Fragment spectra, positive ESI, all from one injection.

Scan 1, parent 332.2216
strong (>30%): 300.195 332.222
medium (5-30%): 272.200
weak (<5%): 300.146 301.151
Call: Ion formula C20H30NO3+; adduct and structure open. Retention time: 1248 s.
Peak formulas, by exact mass: 332.222: precursor; 300.195: C19H26NO2+; 272.200: C18H26NO+

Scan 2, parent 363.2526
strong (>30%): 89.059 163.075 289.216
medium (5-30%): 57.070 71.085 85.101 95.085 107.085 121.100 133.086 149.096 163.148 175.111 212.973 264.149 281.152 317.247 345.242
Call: C22H35O4+; most likely C22H34O4 as [M+H]+. No structure assigned. Retention time: 1194 s.
Peak formulas, by exact mass: 345.242: C22H33O3+; 317.247: C21H33O2+; 289.216: C19H29O2+; 175.111: C12H15O+; 163.148: C12H19+; 163.075: C10H11O2+; 149.096: C10H13O+; 121.100: C9H13+; 107.085: C8H11+; 95.085: C7H11+; 85.101: C6H13+; 71.085: C5H11+; 57.070: C4H9+

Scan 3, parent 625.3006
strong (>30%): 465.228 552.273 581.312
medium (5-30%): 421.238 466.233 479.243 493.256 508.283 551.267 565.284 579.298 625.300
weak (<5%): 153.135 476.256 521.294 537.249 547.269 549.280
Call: C36H41N4O6+; most likely C36H40N4O6 as [M+H]+. No structure assigned. Retention time: 1209 s.
Peak formulas, by exact mass: 625.300: precursor; 581.312: C35H41N4O4+; 552.273: C35H38NO5+; 551.267: C35H37NO5+•; 547.269: C34H35N4O3+; 537.249: C32H33N4O4+; 479.243: C30H31N4O2+; 465.228: C29H29N4O2+; 421.238: C28H29N4+
Ranked candidates for C36H40N4O6 [M+H]+: C=Cc1c(C)c2cc3nc(c(CC(=O)OC)c4nc(cc5[nH]c(cc1[nH]2)c(C)c5CC)C(C)=C4C(=O)O)C(CCC(=O)OC)C3C: 22%; other: 78%

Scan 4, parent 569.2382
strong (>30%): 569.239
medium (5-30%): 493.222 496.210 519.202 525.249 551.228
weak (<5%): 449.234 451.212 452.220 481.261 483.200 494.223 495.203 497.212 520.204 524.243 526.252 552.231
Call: Ion formula C32H33N4O6+; adduct and structure open. Likely class: Tetrapyrroles and derivatives. Retention time: 1182 s.
Peak formulas, by exact mass: 569.239: precursor; 551.228: C32H31N4O5+; 525.249: C31H33N4O4+; 519.202: C31H27N4O4+; 493.222: C30H29N4O3+; 451.212: C28H27N4O2+

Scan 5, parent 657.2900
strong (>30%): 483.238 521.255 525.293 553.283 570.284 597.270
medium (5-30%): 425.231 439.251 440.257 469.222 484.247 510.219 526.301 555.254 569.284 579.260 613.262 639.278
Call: Ion C29H38FN10O7+; neutral C29H37FN10O7, RDBE 16; structure open. Retention time: 1171 s.
Peak formulas, by exact mass: 639.278: C29H36FN10O6+; 613.262: C27H34FN10O6+; 570.284: C28H37FN7O5+; 555.254: C27H35N6O7+; 526.301: C26H38N8O4+•; 521.255: C27H32FN7O3+•; 510.219: C23H28N9O5+; 484.247: C24H31FN7O3+; 439.251: C17H31N10O4+

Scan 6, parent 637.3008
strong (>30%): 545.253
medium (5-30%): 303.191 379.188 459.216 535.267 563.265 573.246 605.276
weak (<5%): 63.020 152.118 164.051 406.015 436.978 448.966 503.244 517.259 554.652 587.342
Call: C37H41N4O6+; most likely C37H40N4O6 as [M+H]+. No structure assigned. Retention time: 1319 s.
Peak formulas, by exact mass: 605.276: C36H37N4O5+; 563.265: C34H35N4O4+; 545.253: C34H33N4O3+; 535.267: C30H37N3O6+•; 503.244: C32H31N4O2+; 379.188: C22H25N3O3+•; 303.191: C14H27N2O5+
Ranked candidates for C37H40N4O6 [M+H]+: C=Cc1c(C)c2cc3nc(c(CC(=O)OC)c4[nH]c(cc5nc(cc1[nH]2)C(C)=C5CC)c(C)c4C(=O)OC)C(CCC(=O)OC)=C3C (in silico): 8%; C=Cc1cc2cc3[nH]c(cc4nc(cc5nc(cc1[nH]2)C(C)=C5CCC(=O)OC)C(CCC(=O)OC)=C4C)c(C)c3CCC(=O)OC: 3%; other: 89%

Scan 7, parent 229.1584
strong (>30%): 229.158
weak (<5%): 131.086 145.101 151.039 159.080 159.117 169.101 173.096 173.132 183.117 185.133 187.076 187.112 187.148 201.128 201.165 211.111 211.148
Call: Ion formula C16H21O+; adduct and structure open. Retention time: 1181 s.
Peak formulas, by exact mass: 229.158: precursor; 211.148: C16H19+; 201.128: C14H17O+; 187.148: C14H19+; 187.112: C13H15O+; 185.133: C14H17+; 183.117: C14H15+; 173.132: C13H17+; 173.096: C12H13O+; 169.101: C13H13+; 159.117: C12H15+; 159.080: C11H11O+; 145.101: C11H13+; 131.086: C10H11+

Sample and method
Source given for the study: environmental samples
Instrument: Q Exactive
Preparation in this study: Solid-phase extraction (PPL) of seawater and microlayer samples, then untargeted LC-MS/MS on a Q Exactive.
Material: dissolved organic matter
Setting: seaspray mesocosm
Extract: solid-phase extraction (PPL)
Dataset: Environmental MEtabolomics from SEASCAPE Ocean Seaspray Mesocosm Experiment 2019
